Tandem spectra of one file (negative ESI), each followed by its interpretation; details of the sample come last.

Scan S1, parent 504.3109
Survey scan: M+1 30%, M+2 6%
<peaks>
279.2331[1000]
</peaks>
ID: C25H47NO7P-; most likely C25H48NO7P as [M-H]-. No structure assigned. Likely class: Glycerophospholipids. Estimated probability 0.98. RT 134 s. Collision energy 30.
Fragment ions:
  m/z 279.2331 C18H31O2-
Structure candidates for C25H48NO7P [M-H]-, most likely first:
  CCCCCC=CCC=CCCCCCCCC(=O)OCC(O)COP(=O)(O)OCCN(C)C (in silico) (0.13)
  CCCCCC=CCC=CCCCCCCCC(=O)OC(CO)COP(=O)(O)OCCN(C)C (0.13)
  not listed (0.74)

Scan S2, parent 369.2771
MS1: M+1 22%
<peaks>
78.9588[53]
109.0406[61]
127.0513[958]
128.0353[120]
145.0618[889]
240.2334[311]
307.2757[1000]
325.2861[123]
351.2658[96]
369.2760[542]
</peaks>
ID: C20H37N2O4-; most likely C20H38N2O4 as [M-H]-. No structure assigned. Estimated probability 0.99. RT 147 s. Collision energy 30.
Fragment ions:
  m/z 369.2760 precursor
  m/z 351.2658 C20H35N2O3-
  m/z 325.2861 C19H37N2O2-
  m/z 307.2757 C19H35N2O-
  m/z 240.2334 C15H30NO-
  m/z 145.0618 C5H9N2O3-
  m/z 128.0353 C5H6NO3-
  m/z 127.0513 C5H7N2O2-
  m/z 109.0406 C5H5N2O-
Structure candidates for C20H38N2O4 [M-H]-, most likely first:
  5-amino-5-oxo-2-(pentadecanoylamino)pentanoic acid, CCCCCCCCCCCCCCC(=O)NC(CCC(N)=O)C(=O)O (in silico) (0.17)
  not listed (0.83)

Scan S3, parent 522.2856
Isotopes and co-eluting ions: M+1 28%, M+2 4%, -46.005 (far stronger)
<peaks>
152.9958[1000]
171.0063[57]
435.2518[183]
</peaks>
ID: The ion is C24H45NO9P-. Estimated probability 1.00. RT 148 s. Collision energy 30.
Fragment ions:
  m/z 435.2518 C21H40O7P-
  m/z 171.0063 C3H8O6P-
  m/z 152.9958 C3H6O5P-

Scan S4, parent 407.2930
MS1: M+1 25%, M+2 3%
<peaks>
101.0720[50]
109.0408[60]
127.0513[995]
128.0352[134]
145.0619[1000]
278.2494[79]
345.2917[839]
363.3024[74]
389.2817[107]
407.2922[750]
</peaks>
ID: The ion is C23H39N2O4-. Likely class: Carboxylic acids and derivatives. Estimated probability 1.00. RT 151 s. Collision energy 30.
Fragment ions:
  m/z 407.2922 precursor
  m/z 389.2817 C23H37N2O3-
  m/z 363.3024 C22H39N2O2-
  m/z 345.2917 C22H37N2O-
  m/z 278.2494 C18H32NO-
  m/z 145.0619 C5H9N2O3-
  m/z 128.0352 C5H6NO3-
  m/z 127.0513 C5H7N2O2-
  m/z 109.0408 C5H5N2O-
  m/z 101.0720 C4H9N2O-

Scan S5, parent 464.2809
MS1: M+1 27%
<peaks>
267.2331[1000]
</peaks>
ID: lysophosphatidylethanolamine; LPE 17:1; C22H44NO7P; [M-H]-. RT 158 s. Collision energy 30.
Fragment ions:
  m/z 267.2331 C17H31O2-

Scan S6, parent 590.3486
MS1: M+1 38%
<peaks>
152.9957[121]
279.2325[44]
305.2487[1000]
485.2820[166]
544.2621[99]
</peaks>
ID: lysophosphatidylcholine; LPC 20:3; C28H52NO7P; [M+HCOO]-. RT 163 s. Collision energy 30.
Fragment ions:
  m/z 305.2487 C20H33O2-
  m/z 279.2325 C18H31O2-
  m/z 152.9957 C3H6O5P-

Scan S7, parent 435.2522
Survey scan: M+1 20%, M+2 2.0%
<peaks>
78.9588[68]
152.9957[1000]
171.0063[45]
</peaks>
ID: The ion is C21H40O7P-. Possibly formed in the source. Estimated probability 1.00. RT 190 s. Collision energy 30.
Fragment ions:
  m/z 171.0063 C3H8O6P-
  m/z 152.9957 C3H6O5P-
  m/z 78.9588 O3P-

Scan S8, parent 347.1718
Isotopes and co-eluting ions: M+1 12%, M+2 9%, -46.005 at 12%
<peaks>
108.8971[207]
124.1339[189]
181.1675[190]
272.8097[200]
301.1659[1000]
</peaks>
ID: The ion is C16H27O8-. Estimated probability 0.90. RT 192 s. Collision energy 30.
Fragment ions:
  m/z 301.1659 C15H25O6-

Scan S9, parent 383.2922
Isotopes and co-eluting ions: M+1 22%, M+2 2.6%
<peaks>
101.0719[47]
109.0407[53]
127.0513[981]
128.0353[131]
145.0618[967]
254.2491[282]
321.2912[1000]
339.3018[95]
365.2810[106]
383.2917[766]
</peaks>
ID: The ion is C21H39N2O4-. Estimated probability 1.00. RT 193 s. Collision energy 30.
Fragment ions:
  m/z 383.2917 precursor
  m/z 365.2810 C21H37N2O3-
  m/z 339.3018 C20H39N2O2-
  m/z 321.2912 C20H37N2O-
  m/z 254.2491 C16H32NO-
  m/z 145.0618 C5H9N2O3-
  m/z 128.0353 C5H6NO3-
  m/z 127.0513 C5H7N2O2-
  m/z 109.0407 C5H5N2O-
  m/z 101.0719 C4H9N2O-

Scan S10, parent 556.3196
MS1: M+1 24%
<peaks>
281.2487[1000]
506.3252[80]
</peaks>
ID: Lipid LPC 18:1 (C26H52NO7P, [M+Cl]-); chains and positions are not fixed. Estimated probability 0.94. RT 196 s. Collision energy 30.
Fragment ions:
  m/z 281.2487 C18H33O2-

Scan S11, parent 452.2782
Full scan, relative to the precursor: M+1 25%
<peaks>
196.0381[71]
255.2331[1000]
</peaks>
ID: lysophosphatidylethanolamine; LPE 16:0; C21H44NO7P; [M-H]-. RT 196 s. Collision energy 30.
Fragment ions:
  m/z 255.2331 C16H31O2-
  m/z 196.0381 C5H11NO5P-

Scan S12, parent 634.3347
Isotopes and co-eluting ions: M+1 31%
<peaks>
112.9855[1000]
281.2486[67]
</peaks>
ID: The ion is C28H54NNaO11P-. Another ion of the same compound would help confirm this. Estimated probability 0.92. RT 200 s. Collision energy 30.
Fragment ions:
  m/z 281.2486 C18H33O2-
  m/z 112.9855 C2H2NaO4-

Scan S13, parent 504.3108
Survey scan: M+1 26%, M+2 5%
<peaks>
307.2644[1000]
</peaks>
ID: Lipid: LPE 20:2 (C25H48NO7P, [M-H]-). RT 224 s. Collision energy 30.
Fragment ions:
  m/z 307.2644 C20H35O2-

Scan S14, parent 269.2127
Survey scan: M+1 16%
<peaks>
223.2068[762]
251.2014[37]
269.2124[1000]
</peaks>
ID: The ion is C16H29O3-. Estimated probability 1.00. RT 230 s. Collision energy 30.
Fragment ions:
  m/z 269.2124 precursor
  m/z 251.2014 C16H27O2-
  m/z 223.2068 C15H27O-

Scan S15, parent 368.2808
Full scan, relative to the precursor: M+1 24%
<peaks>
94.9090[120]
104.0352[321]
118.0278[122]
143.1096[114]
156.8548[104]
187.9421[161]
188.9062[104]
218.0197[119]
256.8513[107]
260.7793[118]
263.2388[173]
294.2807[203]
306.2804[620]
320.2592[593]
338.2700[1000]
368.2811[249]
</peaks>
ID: C21H38NO4-; most likely C21H39NO4 as [M-H]-. No structure assigned. Likely class: Carboxylic acids and derivatives. Estimated probability 0.96. RT 241 s. Collision energy 30.
Fragment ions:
  m/z 368.2811 precursor
  m/z 338.2700 C20H36NO3-
  m/z 320.2592 C20H34NO2-
  m/z 306.2804 C20H36NO-
  m/z 294.2807 C19H36NO-
  m/z 263.2388 C18H31O-
  m/z 104.0352 C3H6NO3-

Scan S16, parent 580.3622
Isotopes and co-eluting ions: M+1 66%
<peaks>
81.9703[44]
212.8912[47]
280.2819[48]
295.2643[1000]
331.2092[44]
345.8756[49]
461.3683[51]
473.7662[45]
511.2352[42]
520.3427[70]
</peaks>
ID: Lipid: LPC 19:1 (C27H54NO7P, [M+HCOO]-). The chain is known only by its carbons and double bonds. RT 258 s. Collision energy 30.
Fragment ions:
  m/z 520.3427 C26H51NO7P-
  m/z 295.2643 C19H35O2-

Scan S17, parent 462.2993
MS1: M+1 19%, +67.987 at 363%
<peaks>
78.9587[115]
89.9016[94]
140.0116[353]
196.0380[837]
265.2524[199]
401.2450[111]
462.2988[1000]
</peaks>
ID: The ion is C23H45NO6P-. Likely class: Glycerophospholipids. Estimated probability 0.99. RT 262 s. Collision energy 30.
Fragment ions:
  m/z 462.2988 precursor
  m/z 401.2450 C21H38O5P-
  m/z 265.2524 C18H33O-
  m/z 196.0380 C5H11NO5P-
  m/z 140.0116 C2H7NO4P-
  m/z 78.9587 O3P-

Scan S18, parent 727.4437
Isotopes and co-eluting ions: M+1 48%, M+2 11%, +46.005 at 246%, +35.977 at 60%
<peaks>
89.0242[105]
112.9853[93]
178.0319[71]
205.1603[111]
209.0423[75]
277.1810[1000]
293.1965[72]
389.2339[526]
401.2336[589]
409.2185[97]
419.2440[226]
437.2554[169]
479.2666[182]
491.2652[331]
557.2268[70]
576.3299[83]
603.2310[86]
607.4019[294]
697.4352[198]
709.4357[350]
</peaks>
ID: C42H63O10-; most likely C42H64O10 as [M-H]-. No structure assigned. Estimated probability 0.93. RT 274 s. Collision energy 30.
Fragment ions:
  m/z 709.4357 C42H61O9-
  m/z 697.4352 C41H61O9-
  m/z 607.4019 C38H55O6-
  m/z 491.2652 C27H39O8-
  m/z 479.2666 C26H39O8-
  m/z 437.2554 C24H37O7-
  m/z 419.2440 C24H35O6-
  m/z 401.2336 C24H33O5-
  m/z 389.2339 C23H33O5-
  m/z 293.1965 C14H29O6-
  m/z 277.1810 C17H25O3-
  m/z 205.1603 C14H21O-
  m/z 89.0242 C3H5O3-

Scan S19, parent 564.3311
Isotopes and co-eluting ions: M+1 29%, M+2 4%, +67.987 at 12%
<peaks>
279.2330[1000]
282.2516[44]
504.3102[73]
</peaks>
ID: lysophosphatidylcholine; LPC 18:2; C26H50NO7P; [M+HCOO]-. RT 275 s. Collision energy 30.
Fragment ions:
  m/z 504.3102 C25H47NO7P-
  m/z 279.2330 C18H31O2-

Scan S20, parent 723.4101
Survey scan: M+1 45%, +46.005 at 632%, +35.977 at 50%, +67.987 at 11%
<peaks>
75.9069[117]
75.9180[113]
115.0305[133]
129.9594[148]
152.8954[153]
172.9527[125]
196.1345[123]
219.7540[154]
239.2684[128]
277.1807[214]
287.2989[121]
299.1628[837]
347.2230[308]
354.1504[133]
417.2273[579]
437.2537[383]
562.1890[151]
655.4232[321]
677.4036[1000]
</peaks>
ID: The ion is C40H60NaO10-. Another ion of the same compound would help confirm this. Estimated probability 0.96. RT 293 s. Collision energy 30.
Fragment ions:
  m/z 677.4036 C39H58NaO8-
  m/z 347.2230 C21H31O4-
  m/z 299.1628 C17H24NaO3-
  m/z 277.1807 C17H25O3-

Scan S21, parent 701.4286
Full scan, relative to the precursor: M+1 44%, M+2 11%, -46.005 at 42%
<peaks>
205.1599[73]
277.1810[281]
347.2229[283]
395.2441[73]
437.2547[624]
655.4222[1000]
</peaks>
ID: The ion is C40H61O10-. Estimated probability 0.98. RT 296 s. Collision energy 30.
Fragment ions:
  m/z 655.4222 C39H59O8-
  m/z 437.2547 C24H37O7-
  m/z 395.2441 C22H35O6-
  m/z 347.2229 C21H31O4-
  m/z 277.1810 C17H25O3-
  m/z 205.1599 C14H21O-

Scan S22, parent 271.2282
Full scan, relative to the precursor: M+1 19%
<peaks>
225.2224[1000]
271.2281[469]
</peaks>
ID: The ion is C16H31O3-. Likely class: Fatty Acyls. Estimated probability 1.00. RT 296 s. Collision energy 30.
Fragment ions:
  m/z 271.2281 precursor
  m/z 225.2224 C15H29O-

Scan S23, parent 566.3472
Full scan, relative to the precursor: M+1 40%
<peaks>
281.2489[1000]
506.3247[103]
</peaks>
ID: LPC 18:1, C26H52NO7P, [M+HCOO]-; lysophosphatidylcholine by its class-specific fragments. The chain is known only by its carbons and double bonds. RT 299 s. Collision energy 30.
Fragment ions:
  m/z 506.3247 C25H49NO7P-
  m/z 281.2489 C18H33O2-

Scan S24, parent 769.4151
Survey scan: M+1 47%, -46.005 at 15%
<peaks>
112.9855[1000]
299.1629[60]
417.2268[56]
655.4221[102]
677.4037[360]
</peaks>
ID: The ion is C41H60F3O10-. Likely class: Benzene and substituted derivatives. Another ion of the same compound would help confirm this. Estimated probability 0.97. RT 300 s. Collision energy 30.
Fragment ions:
  m/z 112.9855 C2F3O2-

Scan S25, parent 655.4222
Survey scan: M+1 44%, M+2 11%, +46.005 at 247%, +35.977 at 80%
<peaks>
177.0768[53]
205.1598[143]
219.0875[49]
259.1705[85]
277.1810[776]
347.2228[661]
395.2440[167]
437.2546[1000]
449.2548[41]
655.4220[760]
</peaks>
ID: C39H59O8-; most likely C39H60O8 as [M-H]-. No structure assigned. Likely class: Benzene and substituted derivatives. Estimated probability 1.00. RT 303 s. Collision energy 30.
Fragment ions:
  m/z 655.4220 precursor
  m/z 449.2548 C25H37O7-
  m/z 437.2546 C24H37O7-
  m/z 395.2440 C22H35O6-
  m/z 347.2228 C21H31O4-
  m/z 277.1810 C17H25O3-
  m/z 259.1705 C17H23O2-
  m/z 219.0875 C9H15O6-
  m/z 205.1598 C14H21O-
  m/z 177.0768 C7H13O5-
Structure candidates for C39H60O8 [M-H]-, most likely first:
  CC(C)(C)c1cc(CCC(=O)OCC(CO)(CO)COC(=O)CCc2cc(C(C)(C)C)c(O)c(C(C)(C)C)c2)cc(C(C)(C)C)c1O (0.55)
  not listed (0.45)

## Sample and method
Species: Helicoverpa armigera
Acquired on: Thermo Fusion Tribrid Orbitrap
Study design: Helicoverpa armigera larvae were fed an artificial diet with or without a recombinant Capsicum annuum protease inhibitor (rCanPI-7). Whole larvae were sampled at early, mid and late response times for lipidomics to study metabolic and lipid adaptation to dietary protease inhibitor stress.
Method: negative mode
Material: whole larvae
Treatment: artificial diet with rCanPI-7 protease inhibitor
Time: late response (48 h)
Medium: artificial diet
Title: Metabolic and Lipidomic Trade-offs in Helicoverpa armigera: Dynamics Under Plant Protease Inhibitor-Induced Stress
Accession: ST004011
